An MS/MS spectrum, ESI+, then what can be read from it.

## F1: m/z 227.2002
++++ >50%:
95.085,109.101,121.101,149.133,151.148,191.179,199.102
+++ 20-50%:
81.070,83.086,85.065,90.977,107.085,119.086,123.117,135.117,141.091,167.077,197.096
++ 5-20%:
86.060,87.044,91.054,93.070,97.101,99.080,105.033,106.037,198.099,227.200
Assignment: C14H27O2+; most likely C14H26O2 as [M+H]+. No structure assigned. (p = 0.93). Eluted at 4.5 min.
Peaks: 81.070: C6H9+ (loss of C8H18O2) | 83.086: C6H11+ (loss of C8H16O2) | 85.065: C5H9O+ (loss of C9H18O) | 87.044: C4H7O2+ (loss of C10H20) | 91.054: C7H7+ (loss of C7H20O2) | 93.070: C7H9+ (loss of C7H18O2) | 95.085: C7H11+ (loss of C7H16O2) | 97.101: C7H13+ (loss of C7H14O2) | 99.080: C6H11O+ (loss of C8H16O) | 107.085: C8H11+ (loss of C6H16O2) | 109.101: C8H13+ (loss of C6H14O2) | 119.086: C9H11+ (loss of C5H16O2) | 121.101: C9H13+ (loss of C5H14O2) | 123.117: C9H15+ (loss of C5H12O2) | 141.091: C8H13O2+ (loss of C6H14) | 149.133: C11H17+ (loss of C3H10O2) | 151.148: C11H19+ (loss of C3H8O2) | 191.179: C14H23+ (loss of 2 H2O) | 227.200: C14H27O2+ precursor

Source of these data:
Organism: Homo sapiens
Instrument: Q Exactive
Method: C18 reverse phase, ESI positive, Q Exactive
Material: tooth powder
Extract: methanol-water (1:1)
Clinical group: no disease reported
Dataset: phase2 1000 teeth
Keywords: Teeth, Stains
